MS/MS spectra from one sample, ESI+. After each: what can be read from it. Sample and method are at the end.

MsmsSpectrum(spectrum_id="S1", precursor_charge="1+", prec_mz=528.3058, peak_list=[(91.0523, 61), (105.0692, 80, "C8H9+"), (107.0866, 121), (109.0996, 50, "C8H13+"), (109.1175, 56), (117.0674, 51), (119.0842, 159, "C9H11+"), (121.0983, 62), (131.0838, 71, "C10H11+"), (133.1013, 78, "C10H13+"), (134.1013, 45), (135.0786, 46), (135.1157, 87, "C10H15+"), (147.1146, 60), (149.1347, 51), (159.1163, 94, "C12H15+"), (161.1293, 57), (184.0724, 72), (189.1663, 47), (192.0009, 59), (201.1651, 49), (343.0634, 59), (356.2915, 76), (357.2952, 46), (387.2877, 1000, "C25H39O3+"), (388.2903, 452), (389.2934, 49), (471.2472, 47, "C24H40O7P+ (loss of C3H7N)")])
-> Composition C27H47NO7P+; not identified further. Observed at 5.8 min.

MsmsSpectrum(spectrum_id="S2", precursor_charge="1+", prec_mz=554.2865, peak_list=[(91.0538, 82, "C7H7+"), (95.0825, 80), (103.0372, 73), (105.0703, 138, "C8H9+"), (117.0699, 96, "C9H9+"), (119.0840, 146, "C9H11+"), (129.0672, 63), (131.0844, 143, "C10H11+"), (133.0981, 66), (135.1197, 59), (137.1025, 58), (140.0680, 114), (141.0674, 58, "C4H14O3P+"), (145.0996, 106, "C11H13+"), (146.1041, 54), (157.0995, 62, "C12H13+"), (159.1160, 80, "C12H15+"), (161.1332, 79, "C12H17+"), (164.0097, 54, "C4H7NO4P+"), (169.0966, 56), (171.1131, 76), (175.1482, 56, "C13H19+"), (184.0729, 58), (201.1649, 56, "C15H21+"), (354.2794, 89, "C24H36NO+"), (413.2675, 1000, "C26H37O4+"), (414.2710, 229), (415.2750, 81)])
-> Formula only (level 4): C28H44NO8P, [M+H]+. Observed at 6.1 min.

MsmsSpectrum(spectrum_id="S3", precursor_charge="1+", prec_mz=482.2865, peak_list=[(95.0815, 48), (104.1079, 70, "C5H14NO+"), (109.1008, 70, "C8H13+"), (110.1082, 41), (123.1189, 114), (126.1390, 47), (163.1683, 41), (181.0291, 82), (184.0712, 123), (221.2264, 56, "C16H29+"), (233.0327, 45), (239.2352, 117, "C16H31O+"), (240.0965, 57), (241.2483, 41), (243.1136, 42, "C12H20O3P+"), (247.2438, 48), (257.2438, 87), (282.2806, 80, "C18H36NO+"), (339.2883, 373, "C21H39O3+"), (340.2889, 122), (341.2682, 1000, "C20H37O4+"), (342.2703, 363), (342.6659, 48), (343.2783, 56), (479.2971, 96), (480.3394, 52)])
-> Composition C22H45NO8P+; not identified further. Likely class: Glycerophospholipids. Observed at 6.3 min.

MsmsSpectrum(spectrum_id="S4", precursor_charge="1+", prec_mz=530.2834, peak_list=[(72.8930, 74), (95.0834, 60), (109.1025, 124), (111.1150, 82), (120.9661, 379), (139.1114, 92, "C9H15O+"), (164.0067, 410, "C2H8NNaO4P+"), (176.9905, 69), (177.1597, 54), (184.0739, 181), (222.9955, 77), (263.1186, 57), (308.9434, 57), (309.1776, 65), (310.8680, 63), (311.1099, 57), (342.3043, 92), (361.6699, 56), (367.2826, 1000), (368.2867, 311), (389.2621, 302, "C22H38NaO4+"), (390.2708, 76, "C18H42NNaO4P+"), (400.7586, 60), (441.2346, 188, "C21H39NaO6P+ (loss of C3H7NO2)"), (487.2436, 245, "C22H41NaO8P+ (loss of C2H5N)"), (487.2997, 59), (488.2641, 56), (530.2839, 103, "C24H46NNaO8P+ (precursor)")])
-> Composition C24H46NNaO8P+; not identified further. Observed at 6.5 min.

MsmsSpectrum(spectrum_id="S5", precursor_charge="1+", prec_mz=502.3719, peak_list=[(121.0639, 600, "C8H9O+"), (125.1019, 78), (133.0861, 401), (135.0829, 98), (135.1159, 97, "C10H15+"), (147.0805, 193, "C10H11O+"), (149.0954, 96, "C10H13O+"), (165.0904, 414, "C10H13O2+"), (166.0930, 103), (177.1143, 191), (184.0713, 90), (209.1172, 294, "C12H17O3+"), (221.1387, 101), (247.2054, 1000, "C17H27O+"), (248.2093, 162), (273.2198, 86, "C19H29O+"), (291.2298, 557), (292.2343, 208), (315.1786, 133, "C16H27O6+"), (335.2512, 83), (359.2054, 361, "C18H31O7+"), (360.2061, 271), (379.1595, 110), (393.0847, 115), (397.1701, 103), (433.1907, 113), (447.1708, 94), (485.3466, 111, "C27H49O7+ (loss of NH3)")])
-> Likely formula C27H48O7 ([M+NH4]+, ion C27H52NO7+). Observed at 6.9 min.
Candidates for C27H48O7 [M+NH4]+, with the chance of each: CCCCCCC(C)(C)c1ccc(OCCOCCOCCOCCOCCOCCO)cc1: 0.24; CCCCCCCCCc1ccc(OCCOCCOCCOCCOCCOCCO)cc1: 0.22; CCCCCCCCCc1ccccc1OCCOCCOCCOCCOCCOCCO: 0.04; something else: 0.50

MsmsSpectrum(spectrum_id="S6", precursor_charge="1+", prec_mz=429.1891, peak_list=[(77.0021, 42), (91.0570, 47), (97.0400, 47), (103.0513, 79), (104.0571, 40), (105.0698, 115, "C8H9+"), (106.0710, 104), (111.0412, 53), (119.0907, 40), (133.0636, 1000, "C9H9O+"), (134.0677, 154), (135.0659, 43), (137.1374, 42), (141.0005, 42), (239.1380, 46), (308.9469, 45), (311.1450, 41)])
-> Composition C24H29O7+; not identified further. Observed at 3.8 min.

MsmsSpectrum(spectrum_id="S7", precursor_charge="1+", prec_mz=114.0910, peak_list=[(95.0975, 104), (96.0808, 82, "C6H10N+ (loss of H2O)"), (97.0615, 70), (97.0870, 107), (114.0903, 1000, "C6H12NO+ (precursor)")])
-> Likely formula C6H11NO ([M+H]+, ion C6H12NO+). Observed at 1.4 min.

MsmsSpectrum(spectrum_id="S8", precursor_charge="1+", prec_mz=292.1560, peak_list=[(87.9858, 84), (114.1275, 466, "C7H16N+"), (115.1306, 128), (115.9585, 523), (119.0148, 84), (121.1013, 98, "C9H13+"), (127.0866, 89), (133.0780, 92, "C7H14Cl+"), (135.0504, 84), (136.0770, 83), (147.0812, 98), (154.9140, 98), (164.1117, 89), (179.0363, 1000, "C9H8ClN2+"), (181.0326, 197), (182.8481, 104), (191.0370, 168, "C10H8ClN2+"), (192.0394, 90), (193.0335, 89), (194.9549, 116), (211.9429, 84), (235.2775, 92), (247.0971, 368, "C14H16ClN2+ (loss of C2H7N)"), (248.1010, 138), (249.0943, 325), (249.1886, 92), (257.0376, 87), (292.1573, 135, "C16H23ClN3+ (precursor)")])
-> Likely formula C16H22ClN3 ([M+H]+, ion C16H23ClN3+). Observed at 2.2 min.
Candidates for C16H22ClN3 [M+H]+, with the chance of each: Desethylchloroquine, CCNCCCC(C)Nc1ccnc2cc(Cl)ccc12: 0.47; CC(CCCN(C)C)Nc1ccnc2cc(Cl)ccc12: 0.03; something else: 0.50

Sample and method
Source: Homo sapiens
Mass spectrometer: maXis
Study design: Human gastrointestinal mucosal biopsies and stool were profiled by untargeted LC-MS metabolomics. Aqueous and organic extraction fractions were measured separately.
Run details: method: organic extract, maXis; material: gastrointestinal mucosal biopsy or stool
Title: Human dataset
Tags: Human, Gastrointestinal tract
